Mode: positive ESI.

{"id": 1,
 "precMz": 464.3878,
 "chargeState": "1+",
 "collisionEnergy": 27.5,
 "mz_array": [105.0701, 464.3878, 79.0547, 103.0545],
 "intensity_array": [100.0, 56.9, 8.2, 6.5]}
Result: Tentative composition C32H50NO+. Confidence 0.74.
Fragment ions: 79.0547 = C6H7+; 103.0545 = C8H7+; 105.0701 = C8H9+; 464.3878 = C32H50NO+ (precursor)

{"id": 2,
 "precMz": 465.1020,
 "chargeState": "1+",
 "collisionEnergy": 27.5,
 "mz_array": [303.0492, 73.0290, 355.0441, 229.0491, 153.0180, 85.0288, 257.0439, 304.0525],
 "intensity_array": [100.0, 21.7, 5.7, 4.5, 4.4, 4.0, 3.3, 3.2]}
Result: C21H20O12, seen as [M+H]+. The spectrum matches Hyperoside, C1(O)C(CO)OC(Oc2c(-c3ccc(O)c(O)c3)oc3cc(O)cc(O)c3c2=O)C(O)C1O (MSI level 2). Ambiguous: Spiraeoside (O=c1c(O)c(-c2ccc(OC3OC(CO)C(O)C(O)C3O)c(O)c2)oc2cc(O)cc(O)c12) fits too.
Fragment ions: 85.0288 = C4H5O2+; 153.0180 = C7H5O4+; 229.0491 = C13H9O4+; 257.0439 = C14H9O5+; 303.0492 = C15H11O7+

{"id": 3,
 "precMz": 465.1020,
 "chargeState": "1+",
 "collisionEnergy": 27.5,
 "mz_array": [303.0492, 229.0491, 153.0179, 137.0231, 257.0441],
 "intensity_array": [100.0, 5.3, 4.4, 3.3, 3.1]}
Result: Ion formula C21H21O12+; adduct and structure open. Confidence 1.00.
Fragment ions: 153.0179 = C7H5O4+; 229.0491 = C13H9O4+; 303.0492 = C15H11O7+

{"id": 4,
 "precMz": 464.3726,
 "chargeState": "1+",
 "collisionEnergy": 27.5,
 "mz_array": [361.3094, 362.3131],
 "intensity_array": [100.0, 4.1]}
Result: Tentative composition C28H50NO4+. Confidence 0.70.
Fragment ions: 361.3094 = C24H41O2+

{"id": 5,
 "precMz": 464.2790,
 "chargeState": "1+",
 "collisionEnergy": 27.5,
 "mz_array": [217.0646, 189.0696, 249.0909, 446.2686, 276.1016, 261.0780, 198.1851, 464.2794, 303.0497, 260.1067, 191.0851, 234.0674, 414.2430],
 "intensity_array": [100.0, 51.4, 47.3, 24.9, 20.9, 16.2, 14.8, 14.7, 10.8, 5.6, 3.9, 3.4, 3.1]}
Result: Tentative composition C29H38NO4+. Confidence 0.87.
Fragment ions: 189.0696 = C15H9+; 198.1851 = C12H24NO+; 217.0646 = C16H9O+; 249.0909 = C17H13O2+; 260.1067 = C18H14NO+; 261.0780 = C17H11NO2+•; 276.1016 = C18H14NO2+; 446.2686 = C29H36NO3+ loss of H2O; 464.2794 = C29H38NO4+ (precursor)

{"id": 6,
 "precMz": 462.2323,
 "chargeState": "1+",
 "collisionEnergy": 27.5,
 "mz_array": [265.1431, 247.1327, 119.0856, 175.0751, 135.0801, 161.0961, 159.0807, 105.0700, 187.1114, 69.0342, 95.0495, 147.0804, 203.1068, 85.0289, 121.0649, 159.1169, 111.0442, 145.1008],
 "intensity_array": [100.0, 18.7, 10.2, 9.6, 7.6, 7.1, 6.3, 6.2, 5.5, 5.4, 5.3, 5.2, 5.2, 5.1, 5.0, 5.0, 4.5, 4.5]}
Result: Ion C21H36NO10+, likely [M+NH4]+ of C21H32O10; structure open. Confidence 0.97.
Fragment ions: 69.0342 = C4H5O+; 85.0289 = C4H5O2+; 95.0495 = C6H7O+; 105.0700 = C8H9+; 111.0442 = C6H7O2+; 119.0856 = C9H11+; 121.0649 = C8H9O+; 135.0801 = C9H11O+; 145.1008 = C11H13+; 147.0804 = C10H11O+; 159.0807 = C11H11O+; 159.1169 = C12H15+; 161.0961 = C11H13O+; 175.0751 = C11H11O2+; 187.1114 = C13H15O+; 203.1068 = C13H15O2+; 247.1327 = C15H19O3+; 265.1431 = C15H21O4+
Candidates for C21H32O10 [M+NH4]+, with the chance of each: dihydrophaseic acid 4-O-glucoside, CC(C=CC1(O)C2(C)COC1(C)CC(OC1OC(CO)C(O)C(O)C1O)C2)=CC(=O)O 0.27; CC1C2(OC3OC(CO)C(O)C(O)C3O)CC34CC(=O)OC3(CC(O)C4C)C1(C)CO2 0.05; none of these 0.68

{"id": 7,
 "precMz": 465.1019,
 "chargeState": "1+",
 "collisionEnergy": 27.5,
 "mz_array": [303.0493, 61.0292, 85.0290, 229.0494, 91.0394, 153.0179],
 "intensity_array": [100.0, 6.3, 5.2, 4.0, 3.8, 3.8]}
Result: Neutral formula C21H20O12 ([M+H]+); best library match Hyperoside, SMILES O=c1c(OC2OC(CO)C(O)C(O)C2O)c(-c2ccc(O)c(O)c2)oc2cc(O)cc(O)c12. The isomer Isoquercitroside (O=c1c(OC2OC(C(O)CO)C(O)C2O)c(-c2ccc(O)c(O)c2)oc2cc(O)cc(O)c12) fits about as well.
Fragment ions: 61.0292 = C2H5O2+; 85.0290 = C4H5O2+; 91.0394 = C3H7O3+; 153.0179 = C7H5O4+; 229.0494 = C13H9O4+; 303.0493 = C15H11O7+

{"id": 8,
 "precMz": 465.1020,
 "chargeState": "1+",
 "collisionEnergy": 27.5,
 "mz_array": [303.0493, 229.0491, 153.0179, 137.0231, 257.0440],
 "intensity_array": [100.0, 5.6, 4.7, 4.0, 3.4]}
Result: Ion formula C21H21O12+; adduct and structure open. Confidence 1.00.
Fragment ions: 137.0231 = C7H5O3+; 153.0179 = C7H5O4+; 229.0491 = C13H9O4+; 303.0493 = C15H11O7+

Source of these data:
Species named by the depositors: Houttuynia cordata
Acquired on: Q Exactive
Title: Reference metabolome of Houttuynia cordata, several tissues, redundant spectra removed
